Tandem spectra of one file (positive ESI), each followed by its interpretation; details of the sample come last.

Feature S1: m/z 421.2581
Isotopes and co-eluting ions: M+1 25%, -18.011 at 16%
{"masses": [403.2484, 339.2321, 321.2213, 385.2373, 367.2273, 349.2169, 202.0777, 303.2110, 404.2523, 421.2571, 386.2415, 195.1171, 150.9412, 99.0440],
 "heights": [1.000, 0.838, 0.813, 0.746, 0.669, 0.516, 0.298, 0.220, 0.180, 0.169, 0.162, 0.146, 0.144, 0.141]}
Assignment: The ion is C24H37O6+. Elutes at 15.2 min. CE 25.
Peaks: m/z 421.2571 C24H37O6+ precursor; m/z 403.2484 C24H35O5+ loss of H2O; m/z 385.2373 C24H33O4+ loss of 2 H2O; m/z 367.2273 C24H31O3+ loss of 3 H2O; m/z 349.2169 C24H29O2+ loss of H8O4; m/z 339.2321 C23H31O2+ loss of CH6O4; m/z 321.2213 C23H29O+; m/z 303.2110 C23H27+; m/z 195.1171 C15H15+; m/z 99.0440 C5H7O2+

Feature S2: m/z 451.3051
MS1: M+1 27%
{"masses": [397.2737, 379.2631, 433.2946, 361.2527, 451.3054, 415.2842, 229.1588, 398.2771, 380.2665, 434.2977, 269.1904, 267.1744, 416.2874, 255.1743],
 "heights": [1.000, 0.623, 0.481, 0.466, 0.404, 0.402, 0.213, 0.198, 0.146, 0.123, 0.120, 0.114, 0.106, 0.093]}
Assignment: The ion is C26H43O6+. Likely class: Steroids and steroid derivatives. Elutes at 15.2 min. CE 25.
Peaks: m/z 451.3054 C26H43O6+ precursor; m/z 433.2946 C26H41O5+ loss of H2O; m/z 415.2842 C26H39O4+ loss of 2 H2O; m/z 397.2737 C26H37O3+ loss of 3 H2O; m/z 379.2631 C26H35O2+ loss of H8O4; m/z 361.2527 C26H33O+ loss of H10O5; m/z 229.1588 C16H21O+

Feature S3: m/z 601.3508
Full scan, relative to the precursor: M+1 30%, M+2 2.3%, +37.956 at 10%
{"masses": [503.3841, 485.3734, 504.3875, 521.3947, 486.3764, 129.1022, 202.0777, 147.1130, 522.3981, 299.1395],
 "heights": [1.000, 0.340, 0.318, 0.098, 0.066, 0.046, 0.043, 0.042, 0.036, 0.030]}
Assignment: Likely formula C30H52N2O8S ([M+H]+, ion C30H53N2O8S+). Elutes at 15.2 min. CE 25.
Peaks: m/z 521.3947 C30H53N2O5+ loss of SO3; m/z 503.3841 C30H51N2O4+ loss of H2O4S; m/z 147.1130 C6H15N2O2+; m/z 129.1022 C6H13N2O+

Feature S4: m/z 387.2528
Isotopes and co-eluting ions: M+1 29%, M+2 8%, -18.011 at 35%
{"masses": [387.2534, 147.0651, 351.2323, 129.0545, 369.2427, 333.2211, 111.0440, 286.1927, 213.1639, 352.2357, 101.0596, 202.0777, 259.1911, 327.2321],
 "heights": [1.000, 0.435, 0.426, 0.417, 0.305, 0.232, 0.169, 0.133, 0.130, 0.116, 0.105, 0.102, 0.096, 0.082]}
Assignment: The ion is C24H35O4+. Elutes at 15.2 min. CE 25.
Candidates, with the chance of each: 12alpha-hydroxy-3-oxochola-4,6-dien-24-oate, CC(CCC(=O)O)C1CCC2C3C=CC4=CC(=O)CCC4(C)C3CC(O)C12C as [M+H]+ 20%; 3alpha,12alpha-Dihydroxy-6-oxo-5beta-chol-7-en-24-oic Acid, CC(CCC(=O)O)C1CCC2C3=CC(=O)C4CC(O)CCC4(C)C3CC(O)C21C as [M+H-H2O]+ 5%; not listed 75%
Peaks: m/z 387.2534 C24H35O4+ precursor; m/z 369.2427 C24H33O3+ loss of H2O; m/z 351.2323 C24H31O2+ loss of 2 H2O; m/z 333.2211 C24H29O+ loss of 3 H2O; m/z 327.2321 C22H31O2+ loss of C2H4O2; m/z 286.1927 C19H26O2+•; m/z 259.1911 C14H27O4+; m/z 213.1639 C16H21+; m/z 147.0651 C6H11O4+; m/z 129.0545 C6H9O3+; m/z 111.0440 C6H7O2+; m/z 101.0596 C5H9O2+

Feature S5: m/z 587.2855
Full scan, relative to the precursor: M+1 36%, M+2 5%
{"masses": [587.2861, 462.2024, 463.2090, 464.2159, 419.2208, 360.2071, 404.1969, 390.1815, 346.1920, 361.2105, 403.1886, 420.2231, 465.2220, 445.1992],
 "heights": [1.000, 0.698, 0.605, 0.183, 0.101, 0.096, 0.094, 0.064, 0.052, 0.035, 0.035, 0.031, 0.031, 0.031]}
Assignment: Likely formula C33H38N4O6 ([M+H]+, ion C33H39N4O6+). Elutes at 15.3 min. CE 25.
Candidates for C33H38N4O6 [M+H]+, with the chance of each: C=CC1=C(C)C(=O)NC1=CC1=NC(=Cc2[nH]c(CC3NC(=O)C(CC)=C3C)c(C)c2CCC(=O)O)C(CCC(=O)O)=C1C (in silico) 12%; not listed 88%
Peaks: m/z 587.2861 C33H39N4O6+ precursor; m/z 463.2090 C26H29N3O5+•; m/z 462.2024 C26H28N3O5+; m/z 419.2208 C27H31O4+; m/z 404.1969 C24H26N3O3+; m/z 390.1815 C23H24N3O3+; m/z 360.2071 C23H26N3O+; m/z 346.1920 C22H24N3O+

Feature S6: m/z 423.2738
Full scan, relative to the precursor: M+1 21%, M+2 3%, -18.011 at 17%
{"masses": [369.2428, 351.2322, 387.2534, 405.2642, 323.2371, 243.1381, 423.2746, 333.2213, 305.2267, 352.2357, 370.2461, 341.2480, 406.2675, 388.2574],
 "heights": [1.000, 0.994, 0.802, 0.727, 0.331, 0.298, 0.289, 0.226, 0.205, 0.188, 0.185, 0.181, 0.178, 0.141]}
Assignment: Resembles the [M+H]+ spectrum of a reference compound (CC(CCC(=O)O)C1CCC2C3C(=O)C(=O)C4CC(O)CCC4(C)C3CCC12C, m/z 405.2636); the precursor differs by +H2O. Ion formula C24H39O6+. The link is tentative. Elutes at 15.4 min. CE 25.
Peaks: m/z 423.2746 C24H39O6+ precursor; m/z 405.2642 C24H37O5+ loss of H2O; m/z 387.2534 C24H35O4+ loss of 2 H2O; m/z 369.2428 C24H33O3+ loss of 3 H2O; m/z 351.2322 C24H31O2+ loss of H8O4; m/z 341.2480 C23H33O2+ loss of CH6O4; m/z 333.2213 C24H29O+ loss of H10O5; m/z 323.2371 C23H31O+; m/z 305.2267 C23H29+

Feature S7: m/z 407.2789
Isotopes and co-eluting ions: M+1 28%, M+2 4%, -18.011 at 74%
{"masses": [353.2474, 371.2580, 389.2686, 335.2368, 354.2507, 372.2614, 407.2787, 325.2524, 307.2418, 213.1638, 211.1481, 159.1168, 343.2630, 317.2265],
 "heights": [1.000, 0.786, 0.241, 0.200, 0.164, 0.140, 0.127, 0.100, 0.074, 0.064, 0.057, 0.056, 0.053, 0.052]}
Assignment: The ion is C24H39O5+. Elutes at 15.5 min. CE 25.
Peaks: m/z 407.2787 C24H39O5+ precursor; m/z 389.2686 C24H37O4+ loss of H2O; m/z 371.2580 C24H35O3+ loss of 2 H2O; m/z 353.2474 C24H33O2+ loss of 3 H2O; m/z 343.2630 C23H35O2+ loss of CH2O2 + H2O; m/z 335.2368 C24H31O+ loss of H8O4; m/z 325.2524 C23H33O+ loss of CH6O4; m/z 317.2265 C24H29+ loss of H10O5; m/z 307.2418 C23H31+; m/z 213.1638 C16H21+; m/z 211.1481 C16H19+; m/z 159.1168 C12H15+

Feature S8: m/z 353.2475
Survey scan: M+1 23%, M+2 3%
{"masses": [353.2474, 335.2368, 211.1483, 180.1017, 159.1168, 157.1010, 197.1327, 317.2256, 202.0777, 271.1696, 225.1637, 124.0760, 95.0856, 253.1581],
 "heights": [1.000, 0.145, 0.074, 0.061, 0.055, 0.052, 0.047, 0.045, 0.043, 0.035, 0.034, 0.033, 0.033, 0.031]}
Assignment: The ion is C24H33O2+. May be an in-source fragment. Elutes at 15.5 min. CE 25.
Peaks: m/z 353.2474 C24H33O2+ precursor; m/z 335.2368 C24H31O+ loss of H2O; m/z 317.2256 C24H29+ loss of 2 H2O; m/z 271.1696 C18H23O2+ loss of C6H10; m/z 253.1581 C18H21O+; m/z 225.1637 C17H21+; m/z 211.1483 C16H19+; m/z 197.1327 C15H17+; m/z 159.1168 C12H15+; m/z 157.1010 C12H13+; m/z 95.0856 C7H11+

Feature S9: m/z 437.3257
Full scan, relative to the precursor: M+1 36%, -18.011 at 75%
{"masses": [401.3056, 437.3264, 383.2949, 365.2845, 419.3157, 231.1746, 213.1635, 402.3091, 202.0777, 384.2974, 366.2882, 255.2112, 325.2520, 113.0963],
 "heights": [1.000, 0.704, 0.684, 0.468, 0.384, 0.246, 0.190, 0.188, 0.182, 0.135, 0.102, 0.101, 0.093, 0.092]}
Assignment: The ion is C26H45O5+. Elutes at 15.6 min. CE 25.
Peaks: m/z 437.3264 C26H45O5+ precursor; m/z 419.3157 C26H43O4+ loss of H2O; m/z 401.3056 C26H41O3+ loss of 2 H2O; m/z 383.2949 C26H39O2+ loss of 3 H2O; m/z 365.2845 C26H37O+ loss of H8O4; m/z 325.2520 C23H33O+; m/z 231.1746 C16H23O+; m/z 213.1635 C16H21+; m/z 113.0963 C7H13O+

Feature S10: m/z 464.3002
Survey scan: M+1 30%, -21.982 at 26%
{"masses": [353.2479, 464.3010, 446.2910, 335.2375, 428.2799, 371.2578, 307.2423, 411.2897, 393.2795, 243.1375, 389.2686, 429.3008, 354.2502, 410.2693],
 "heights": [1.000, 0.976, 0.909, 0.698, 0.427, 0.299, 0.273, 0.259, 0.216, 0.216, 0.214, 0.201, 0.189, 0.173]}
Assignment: The ion is C26H42NO6+. Likely class: Steroids and steroid derivatives. Elutes at 15.6 min. CE 25.
Peaks: m/z 464.3010 C26H42NO6+ precursor; m/z 446.2910 C26H40NO5+ loss of H2O; m/z 428.2799 C26H38NO4+ loss of 2 H2O; m/z 410.2693 C26H36NO3+ loss of 3 H2O; m/z 389.2686 C24H37O4+ loss of C2H5NO2; m/z 371.2578 C24H35O3+ loss of C2H7NO3; m/z 353.2479 C24H33O2+; m/z 335.2375 C24H31O+; m/z 307.2423 C23H31+; m/z 243.1375 C16H19O2+

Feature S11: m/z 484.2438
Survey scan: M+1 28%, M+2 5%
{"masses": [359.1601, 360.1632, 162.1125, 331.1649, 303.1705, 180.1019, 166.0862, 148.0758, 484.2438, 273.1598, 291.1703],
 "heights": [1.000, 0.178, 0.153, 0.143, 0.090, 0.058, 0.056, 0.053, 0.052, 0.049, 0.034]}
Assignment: Likely formula C26H33N3O6 ([M+H]+, ion C26H34N3O6+). Elutes at 15.6 min. CE 25.
Peaks: m/z 484.2438 C26H34N3O6+ precursor; m/z 359.1601 C19H23N2O5+; m/z 331.1649 C18H23N2O4+; m/z 303.1705 C17H23N2O3+; m/z 273.1598 C16H21N2O2+; m/z 180.1019 C10H14NO2+; m/z 166.0862 C9H12NO2+; m/z 162.1125 C7H16NO3+; m/z 148.0758 C9H10NO+

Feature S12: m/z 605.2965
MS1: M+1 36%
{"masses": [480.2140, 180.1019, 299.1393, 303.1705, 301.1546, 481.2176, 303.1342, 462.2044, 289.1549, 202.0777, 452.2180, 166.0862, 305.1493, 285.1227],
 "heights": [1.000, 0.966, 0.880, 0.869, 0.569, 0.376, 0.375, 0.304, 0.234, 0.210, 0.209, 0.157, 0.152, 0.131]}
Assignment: Likely formula C33H40N4O7 ([M+H]+, ion C33H41N4O7+). Elutes at 15.7 min. CE 25.
Peaks: m/z 462.2044 C28H30O6+•; m/z 452.2180 C25H30N3O5+; m/z 305.1493 C16H21N2O4+; m/z 303.1705 C17H23N2O3+; m/z 303.1342 C16H19N2O4+; m/z 301.1546 C17H21N2O3+; m/z 299.1393 C17H19N2O3+; m/z 289.1549 C16H21N2O3+; m/z 285.1227 C16H17N2O3+; m/z 180.1019 C10H14NO2+; m/z 166.0862 C9H12NO2+

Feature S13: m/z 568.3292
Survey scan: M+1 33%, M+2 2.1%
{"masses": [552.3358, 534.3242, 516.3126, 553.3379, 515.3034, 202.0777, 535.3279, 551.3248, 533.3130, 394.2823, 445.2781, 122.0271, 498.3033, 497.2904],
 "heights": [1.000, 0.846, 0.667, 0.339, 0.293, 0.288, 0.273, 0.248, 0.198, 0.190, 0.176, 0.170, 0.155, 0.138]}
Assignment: No confident match or formula. Elutes at 15.7 min. CE 25.

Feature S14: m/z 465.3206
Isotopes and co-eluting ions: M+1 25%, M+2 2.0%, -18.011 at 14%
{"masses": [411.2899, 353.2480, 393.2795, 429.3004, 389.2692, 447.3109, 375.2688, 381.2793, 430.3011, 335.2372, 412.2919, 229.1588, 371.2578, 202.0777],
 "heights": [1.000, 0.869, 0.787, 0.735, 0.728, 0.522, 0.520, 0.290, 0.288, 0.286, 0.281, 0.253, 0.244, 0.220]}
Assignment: Ion formula probably C27H45O6+. Likely class: Steroids and steroid derivatives. Elutes at 15.7 min. CE 25.
Peaks: m/z 447.3109 C27H43O5+ loss of H2O; m/z 429.3004 C27H41O4+ loss of 2 H2O; m/z 411.2899 C27H39O3+ loss of 3 H2O; m/z 393.2795 C27H37O2+ loss of H8O4; m/z 389.2692 C24H37O4+ loss of C3H8O2; m/z 381.2793 C26H37O2+ loss of CH8O4; m/z 375.2688 C27H35O+ loss of H10O5; m/z 371.2578 C24H35O3+ loss of C3H10O3; m/z 353.2480 C24H33O2+; m/z 335.2372 C24H31O+; m/z 229.1588 C16H21O+

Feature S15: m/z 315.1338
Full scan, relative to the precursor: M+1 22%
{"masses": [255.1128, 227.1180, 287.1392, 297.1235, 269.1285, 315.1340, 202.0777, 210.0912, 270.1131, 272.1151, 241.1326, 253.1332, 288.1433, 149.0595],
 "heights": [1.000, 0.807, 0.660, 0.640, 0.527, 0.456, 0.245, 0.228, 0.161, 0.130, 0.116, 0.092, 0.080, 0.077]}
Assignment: Likely formula C17H18N2O4 ([M+H]+, ion C17H19N2O4+). Elutes at 15.8 min. CE 25.
Peaks: m/z 315.1340 C17H19N2O4+ precursor; m/z 297.1235 C17H17N2O3+ loss of H2O; m/z 287.1392 C16H19N2O3+ loss of CO; m/z 272.1151 C15H16N2O3+•; m/z 270.1131 C16H16NO3+ loss of CH3NO; m/z 269.1285 C16H17N2O2+ loss of CH2O2; m/z 255.1128 C15H15N2O2+ loss of C2H4O2; m/z 253.1332 C16H17N2O+ loss of CH2O3; m/z 241.1326 C15H17N2O+ loss of C2H2O3; m/z 227.1180 C14H15N2O+ loss of C3H4O3; m/z 210.0912 C14H12NO+; m/z 149.0595 C9H9O2+

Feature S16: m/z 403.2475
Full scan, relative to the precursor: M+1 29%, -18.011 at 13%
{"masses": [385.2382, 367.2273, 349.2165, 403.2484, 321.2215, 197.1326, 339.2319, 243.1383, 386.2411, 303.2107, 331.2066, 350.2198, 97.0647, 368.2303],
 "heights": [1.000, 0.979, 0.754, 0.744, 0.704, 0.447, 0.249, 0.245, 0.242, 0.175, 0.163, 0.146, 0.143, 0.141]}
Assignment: Likely formula C24H34O5 ([M+H]+, ion C24H35O5+). Elutes at 15.8 min. CE 25.
Candidates for C24H34O5 [M+H]+, with the chance of each: 7alpha-Hydroxy-3,12-dioxochol-4-en-24-oic Acid, CC(CCC(=O)O)C1CCC2C3C(O)CC4=CC(=O)CCC4(C)C3CC(=O)C12C 19%; not listed 81%
Peaks: m/z 403.2484 C24H35O5+ precursor; m/z 385.2382 C24H33O4+ loss of H2O; m/z 367.2273 C24H31O3+ loss of 2 H2O; m/z 349.2165 C24H29O2+ loss of 3 H2O; m/z 339.2319 C23H31O2+ loss of CH2O2 + H2O; m/z 331.2066 C24H27O+ loss of H8O4; m/z 321.2215 C23H29O+ loss of CH6O4; m/z 303.2107 C23H27+; m/z 243.1383 C16H19O2+; m/z 197.1326 C15H17+; m/z 97.0647 C6H9O+

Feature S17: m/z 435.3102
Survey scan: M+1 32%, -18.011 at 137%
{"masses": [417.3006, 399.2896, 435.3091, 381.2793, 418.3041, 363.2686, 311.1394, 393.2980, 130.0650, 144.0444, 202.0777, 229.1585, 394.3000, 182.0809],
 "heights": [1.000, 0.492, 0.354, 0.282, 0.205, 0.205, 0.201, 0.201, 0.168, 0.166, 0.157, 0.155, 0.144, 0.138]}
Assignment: The ion is C26H43O5+. Elutes at 15.9 min. CE 25.
Peaks: m/z 435.3091 C26H43O5+ precursor; m/z 417.3006 C26H41O4+ loss of H2O; m/z 399.2896 C26H39O3+ loss of 2 H2O; m/z 381.2793 C26H37O2+ loss of 3 H2O; m/z 363.2686 C26H35O+ loss of H8O4; m/z 229.1585 C16H21O+

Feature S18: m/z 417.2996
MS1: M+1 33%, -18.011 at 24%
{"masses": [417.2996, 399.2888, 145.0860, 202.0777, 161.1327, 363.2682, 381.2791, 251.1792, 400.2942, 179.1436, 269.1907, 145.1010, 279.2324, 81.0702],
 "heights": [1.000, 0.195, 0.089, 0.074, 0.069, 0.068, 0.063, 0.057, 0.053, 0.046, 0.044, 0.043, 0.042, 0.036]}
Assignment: Ion formula probably C26H41O4+. Elutes at 15.9 min. CE 25.
Peaks: m/z 417.2996 C26H41O4+ precursor; m/z 399.2888 C26H39O3+ loss of H2O; m/z 381.2791 C26H37O2+ loss of 2 H2O; m/z 363.2682 C26H35O+ loss of 3 H2O; m/z 279.2324 C18H31O2+; m/z 269.1907 C19H25O+; m/z 179.1436 C12H19O+; m/z 161.1327 C12H17+; m/z 145.1010 C11H13+; m/z 145.0860 C7H13O3+; m/z 81.0702 C6H9+

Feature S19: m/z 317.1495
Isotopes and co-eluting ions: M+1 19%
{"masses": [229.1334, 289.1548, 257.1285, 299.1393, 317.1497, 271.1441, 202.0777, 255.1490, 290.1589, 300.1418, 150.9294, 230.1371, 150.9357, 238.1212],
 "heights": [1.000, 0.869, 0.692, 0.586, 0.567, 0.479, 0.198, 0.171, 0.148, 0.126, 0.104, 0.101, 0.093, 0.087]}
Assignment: Likely formula C17H20N2O4 ([M+H]+, ion C17H21N2O4+). Elutes at 15.9 min. CE 25.
Candidates for C17H20N2O4 [M+H]+, with the chance of each: CCC1=C(C)C(=O)NC1=Cc1[nH]c(C=O)c(CCC(=O)O)c1C (in silico) 11%; CCC1=C(C)C(=Cc2[nH]c(C=O)c(CCC(=O)O)c2C)NC1=O (in silico) 5%; not listed 84%
Peaks: m/z 317.1497 C17H21N2O4+ precursor; m/z 299.1393 C17H19N2O3+ loss of H2O; m/z 289.1548 C16H21N2O3+ loss of CO; m/z 271.1441 C16H19N2O2+ loss of CH2O2; m/z 257.1285 C15H17N2O2+ loss of C2H4O2; m/z 255.1490 C16H19N2O+ loss of CH2O3; m/z 229.1334 C14H17N2O+ loss of C3H4O3

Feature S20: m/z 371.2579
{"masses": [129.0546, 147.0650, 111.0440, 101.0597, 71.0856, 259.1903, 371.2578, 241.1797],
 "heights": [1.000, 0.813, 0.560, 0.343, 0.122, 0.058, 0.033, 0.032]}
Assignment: The ion is C24H35O3+. Another ion of the same compound would help confirm this. Elutes at 15.9 min. CE 25.
Peaks: m/z 371.2578 C24H35O3+ precursor; m/z 129.0546 C6H9O3+; m/z 111.0440 C6H7O2+; m/z 101.0597 C5H9O2+; m/z 71.0856 C5H11+

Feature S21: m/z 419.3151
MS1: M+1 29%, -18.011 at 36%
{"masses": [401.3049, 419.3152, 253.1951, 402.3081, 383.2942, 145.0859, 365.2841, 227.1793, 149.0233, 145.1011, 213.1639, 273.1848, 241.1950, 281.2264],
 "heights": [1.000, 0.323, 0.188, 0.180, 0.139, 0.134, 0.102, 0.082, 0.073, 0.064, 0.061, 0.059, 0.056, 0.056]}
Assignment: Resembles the [M+H-2H2O]+ spectrum of Varanic acid (CC(CCC(O)C(C)C(=O)O)C1CCC2C3C(O)CC4CC(O)CCC4(C)C3CC(O)C12C, m/z 431.3156); the precursor differs by -C. That gives C26H43O4+. The link is tentative. Elutes at 16.0 min. CE 25.
Peaks: m/z 419.3152 C26H43O4+ precursor; m/z 401.3049 C26H41O3+ loss of H2O; m/z 383.2942 C26H39O2+ loss of 2 H2O; m/z 273.1848 C18H25O2+; m/z 241.1950 C18H25+; m/z 227.1793 C17H23+; m/z 213.1639 C16H21+; m/z 145.1011 C11H13+; m/z 145.0859 C7H13O3+

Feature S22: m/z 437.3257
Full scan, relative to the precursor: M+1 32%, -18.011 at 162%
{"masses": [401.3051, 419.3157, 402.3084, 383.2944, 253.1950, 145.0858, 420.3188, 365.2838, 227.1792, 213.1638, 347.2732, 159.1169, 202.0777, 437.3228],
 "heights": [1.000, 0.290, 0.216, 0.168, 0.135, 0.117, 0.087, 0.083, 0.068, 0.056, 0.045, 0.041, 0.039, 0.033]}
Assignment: Level 3: related to the [M+H-H2O]+ ion of Varanic acid, CC(CCC(O)C(C)C(=O)O)C1CCC2C3C(O)CC4CC(O)CCC4(C)C3CC(O)C12C, with -C (-12.0000 Da). Ion formula C26H45O5+. Treat the relationship as a lead only. Elutes at 16.0 min. CE 25.
Peaks: m/z 437.3228 C26H45O5+ precursor; m/z 419.3157 C26H43O4+ loss of H2O; m/z 401.3051 C26H41O3+ loss of 2 H2O; m/z 383.2944 C26H39O2+ loss of 3 H2O; m/z 227.1792 C17H23+; m/z 213.1638 C16H21+; m/z 159.1169 C12H15+; m/z 145.0858 C7H13O3+

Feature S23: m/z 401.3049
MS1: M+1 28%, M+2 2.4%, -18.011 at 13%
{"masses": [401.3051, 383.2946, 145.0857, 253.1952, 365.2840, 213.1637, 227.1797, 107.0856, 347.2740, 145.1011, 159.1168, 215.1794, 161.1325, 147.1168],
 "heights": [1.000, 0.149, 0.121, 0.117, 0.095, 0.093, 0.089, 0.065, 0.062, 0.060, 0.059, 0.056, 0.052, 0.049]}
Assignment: Level 3: related to the [M+H-2H2O]+ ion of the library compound, CC(CCC(O)CCO)C1CCC2C3C(O)CC4CC(O)CCC4(C)C3CC(O)C12C, with -H2 (-2.0157 Da). Ion formula C26H41O3+. Treat the relationship as a lead only. Possibly an in-source product of S21. Elutes at 16.0 min. CE 25.
Peaks: m/z 401.3051 C26H41O3+ precursor; m/z 383.2946 C26H39O2+ loss of H2O; m/z 365.2840 C26H37O+ loss of 2 H2O; m/z 347.2740 C26H35+ loss of 3 H2O; m/z 253.1952 C19H25+; m/z 227.1797 C17H23+; m/z 215.1794 C16H23+; m/z 213.1637 C16H21+; m/z 161.1325 C12H17+; m/z 159.1168 C12H15+; m/z 147.1168 C11H15+; m/z 145.1011 C11H13+; m/z 107.0856 C8H11+

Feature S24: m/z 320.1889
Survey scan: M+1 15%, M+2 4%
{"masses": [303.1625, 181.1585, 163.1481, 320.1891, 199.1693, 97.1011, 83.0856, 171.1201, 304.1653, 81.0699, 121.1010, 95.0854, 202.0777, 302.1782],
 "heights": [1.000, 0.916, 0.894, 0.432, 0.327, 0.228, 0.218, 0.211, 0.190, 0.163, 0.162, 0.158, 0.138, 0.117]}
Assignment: Likely formula C15H29NO4S ([M+H]+, ion C15H30NO4S+). Elutes at 16.1 min. CE 25.
Candidates for C15H29NO4S [M+H]+, with the chance of each: CCCCCCCCCC(CC(=O)O)SCC(N)C(=O)O (in silico) 19%; not listed 81%
Peaks: m/z 320.1891 C15H30NO4S+ precursor; m/z 303.1625 C15H27O4S+ loss of NH3; m/z 302.1782 C15H28NO3S+ loss of H2O; m/z 199.1693 C12H23O2+; m/z 181.1585 C12H21O+; m/z 171.1201 C10H19S+; m/z 163.1481 C12H19+; m/z 121.1010 C9H13+; m/z 97.1011 C7H13+; m/z 95.0854 C7H11+; m/z 83.0856 C6H11+; m/z 81.0699 C6H9+

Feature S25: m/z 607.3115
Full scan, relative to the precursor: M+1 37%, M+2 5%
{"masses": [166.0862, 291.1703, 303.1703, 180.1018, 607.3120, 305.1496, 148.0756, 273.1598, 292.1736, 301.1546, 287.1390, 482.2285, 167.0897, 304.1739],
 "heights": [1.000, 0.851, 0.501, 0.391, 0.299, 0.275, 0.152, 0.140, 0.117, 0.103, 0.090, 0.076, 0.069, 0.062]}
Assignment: Likely formula C33H42N4O7 ([M+H]+, ion C33H43N4O7+). Elutes at 16.1 min. CE 25.
Peaks: m/z 607.3120 C33H43N4O7+ precursor; m/z 482.2285 C26H32N3O6+; m/z 305.1496 C16H21N2O4+; m/z 303.1703 C17H23N2O3+; m/z 301.1546 C17H21N2O3+; m/z 291.1703 C16H23N2O3+; m/z 287.1390 C16H19N2O3+; m/z 273.1598 C16H21N2O2+; m/z 180.1018 C10H14NO2+; m/z 166.0862 C9H12NO2+; m/z 148.0756 C9H10NO+

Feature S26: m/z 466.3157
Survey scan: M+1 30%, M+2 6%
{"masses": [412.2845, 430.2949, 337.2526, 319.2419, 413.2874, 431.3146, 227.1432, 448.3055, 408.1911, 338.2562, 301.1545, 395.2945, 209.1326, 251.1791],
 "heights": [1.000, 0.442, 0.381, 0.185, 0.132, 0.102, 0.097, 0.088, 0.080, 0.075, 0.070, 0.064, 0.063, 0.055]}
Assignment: Formula C26H43NO6, ion [M+H]+. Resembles glycocholic acid (CC(CCC(=O)NCC(=O)O)C1CCC2C3C(O)CC4CC(O)CCC4(C)C3CC(O)C12C) but not peak for peak; possibly an isomer. Elutes at 16.1 min. CE 25.
Peaks: m/z 448.3055 C26H42NO5+ loss of H2O; m/z 430.2949 C26H40NO4+ loss of 2 H2O; m/z 412.2845 C26H38NO3+ loss of 3 H2O; m/z 337.2526 C24H33O+; m/z 319.2419 C24H31+; m/z 227.1432 C16H19O+; m/z 209.1326 C16H17+

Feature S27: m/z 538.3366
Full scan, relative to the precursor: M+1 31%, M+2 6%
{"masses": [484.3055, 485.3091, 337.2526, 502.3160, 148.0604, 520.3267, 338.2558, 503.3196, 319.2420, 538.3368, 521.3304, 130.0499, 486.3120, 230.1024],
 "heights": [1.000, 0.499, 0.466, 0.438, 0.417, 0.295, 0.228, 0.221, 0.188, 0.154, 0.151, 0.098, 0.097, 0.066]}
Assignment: [M+H]+ of C29H47NO8. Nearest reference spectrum Glu-CA, CC(CCC(=O)NC(CCC(=O)O)C(=O)O)C1CCC2C3C(O)CC4CC(O)CCC4(C)C3CC(O)C12C; the fit is partial, so an isomer is as likely. Elutes at 16.2 min. CE 25.
Peaks: m/z 538.3368 C29H48NO8+ precursor; m/z 502.3160 C29H44NO6+ loss of 2 H2O; m/z 484.3055 C29H42NO5+ loss of 3 H2O; m/z 230.1024 C10H16NO5+; m/z 148.0604 C5H10NO4+; m/z 130.0499 C5H8NO3+

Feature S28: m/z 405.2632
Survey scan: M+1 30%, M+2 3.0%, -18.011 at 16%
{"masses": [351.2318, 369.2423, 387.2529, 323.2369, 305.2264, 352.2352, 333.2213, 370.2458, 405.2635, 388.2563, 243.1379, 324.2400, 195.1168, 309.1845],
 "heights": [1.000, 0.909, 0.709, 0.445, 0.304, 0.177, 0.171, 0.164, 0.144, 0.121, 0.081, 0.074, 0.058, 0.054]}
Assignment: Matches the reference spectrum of 3a-7,12-diketo-cholanic-acid. Formula C24H36O5, ion [M+H]+, structure CC(CCC(=O)O)C1CCC2C3C(=O)CC4CC(O)CCC4(C)C3CC(=O)C12C. Elutes at 16.2 min. CE 25.
Peaks: m/z 405.2635 C24H37O5+ precursor; m/z 387.2529 C24H35O4+ loss of H2O; m/z 369.2423 C24H33O3+ loss of 2 H2O; m/z 351.2318 C24H31O2+ loss of 3 H2O; m/z 333.2213 C24H29O+ loss of H8O4; m/z 323.2369 C23H31O+ loss of CH6O4; m/z 309.1845 C21H25O2+ loss of C3H12O3; m/z 305.2264 C23H29+; m/z 243.1379 C16H19O2+; m/z 195.1168 C15H15+

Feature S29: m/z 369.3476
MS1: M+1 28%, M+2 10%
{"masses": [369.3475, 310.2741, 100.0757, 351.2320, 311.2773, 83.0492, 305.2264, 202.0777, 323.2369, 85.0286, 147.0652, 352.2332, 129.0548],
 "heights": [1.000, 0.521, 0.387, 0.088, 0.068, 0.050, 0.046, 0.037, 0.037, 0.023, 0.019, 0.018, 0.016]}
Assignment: The ion is C22H45N2O2+. Elutes at 16.2 min. CE 25.
Peaks: m/z 369.3475 C22H45N2O2+ precursor; m/z 310.2741 C19H36NO2+ loss of C3H9N; m/z 100.0757 C5H10NO+; m/z 85.0286 C4H5O2+; m/z 83.0492 C5H7O+

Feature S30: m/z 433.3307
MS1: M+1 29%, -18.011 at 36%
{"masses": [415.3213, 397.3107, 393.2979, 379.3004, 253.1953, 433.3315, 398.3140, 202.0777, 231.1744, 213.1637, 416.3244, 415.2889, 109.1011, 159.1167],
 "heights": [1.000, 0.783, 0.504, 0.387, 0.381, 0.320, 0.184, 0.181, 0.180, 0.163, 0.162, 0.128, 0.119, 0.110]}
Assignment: The ion is C27H45O4+. Elutes at 16.2 min. CE 25.
Peaks: m/z 433.3315 C27H45O4+ precursor; m/z 415.3213 C27H43O3+ loss of H2O; m/z 397.3107 C27H41O2+ loss of 2 H2O; m/z 379.3004 C27H39O+ loss of 3 H2O; m/z 231.1744 C16H23O+; m/z 213.1637 C16H21+; m/z 159.1167 C12H15+; m/z 109.1011 C8H13+

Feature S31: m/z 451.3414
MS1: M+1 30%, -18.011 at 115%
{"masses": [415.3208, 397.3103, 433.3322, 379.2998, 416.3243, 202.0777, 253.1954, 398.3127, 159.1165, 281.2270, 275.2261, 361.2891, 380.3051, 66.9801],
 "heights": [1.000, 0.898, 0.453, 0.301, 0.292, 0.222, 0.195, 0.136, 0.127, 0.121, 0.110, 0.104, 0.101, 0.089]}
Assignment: The ion is C27H47O5+. Elutes at 16.3 min. CE 25.
Peaks: m/z 433.3322 C27H45O4+ loss of H2O; m/z 415.3208 C27H43O3+ loss of 2 H2O; m/z 397.3103 C27H41O2+ loss of 3 H2O; m/z 379.2998 C27H39O+ loss of H8O4; m/z 361.2891 C27H37+ loss of H10O5; m/z 159.1165 C12H15+

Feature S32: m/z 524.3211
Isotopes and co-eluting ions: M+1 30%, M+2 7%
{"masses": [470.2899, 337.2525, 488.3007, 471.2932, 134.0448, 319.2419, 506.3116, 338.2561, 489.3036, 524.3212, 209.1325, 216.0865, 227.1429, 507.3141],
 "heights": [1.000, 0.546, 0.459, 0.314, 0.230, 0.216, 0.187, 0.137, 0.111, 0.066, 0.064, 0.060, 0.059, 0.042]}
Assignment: Tentative: Asp-CA (C28H45NO8, [M+H]+), CC(CCC(=O)NC(CC(=O)O)C(=O)O)C1CCC2C3C(O)CC4CC(O)CCC4(C)C3CC(O)C12C, or a close isomer. Elutes at 16.3 min. CE 25.
Peaks: m/z 524.3212 C28H46NO8+ precursor; m/z 488.3007 C28H42NO6+ loss of 2 H2O; m/z 470.2899 C28H40NO5+ loss of 3 H2O; m/z 227.1429 C16H19O+; m/z 216.0865 C9H14NO5+; m/z 209.1325 C16H17+; m/z 134.0448 C4H8NO4+

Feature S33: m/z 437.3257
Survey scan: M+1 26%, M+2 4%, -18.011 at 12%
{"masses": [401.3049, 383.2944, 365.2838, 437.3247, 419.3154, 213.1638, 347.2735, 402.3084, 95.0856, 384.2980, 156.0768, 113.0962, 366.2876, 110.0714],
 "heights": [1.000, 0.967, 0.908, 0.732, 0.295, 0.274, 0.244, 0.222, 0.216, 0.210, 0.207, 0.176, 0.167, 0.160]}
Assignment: The ion is C26H45O5+. Elutes at 16.4 min. CE 25.
Peaks: m/z 437.3247 C26H45O5+ precursor; m/z 419.3154 C26H43O4+ loss of H2O; m/z 401.3049 C26H41O3+ loss of 2 H2O; m/z 383.2944 C26H39O2+ loss of 3 H2O; m/z 365.2838 C26H37O+ loss of H8O4; m/z 347.2735 C26H35+ loss of H10O5; m/z 213.1638 C16H21+; m/z 113.0962 C7H13O+; m/z 95.0856 C7H11+

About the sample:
Organism or sample type: Homo sapiens
Acquired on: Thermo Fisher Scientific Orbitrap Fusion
Sample: material: infant stool; extract: methanol; clinical group: maternal vitamin D sufficient (25-D >45 ng/mL); sample source: Infant Stool MS Ionization; vitamin d status: High; chromatography: Reversed phase; Phenomenex Luna C18 (100 mm x 1 mm, 3-micron, 100 angstrom Pore)
Title: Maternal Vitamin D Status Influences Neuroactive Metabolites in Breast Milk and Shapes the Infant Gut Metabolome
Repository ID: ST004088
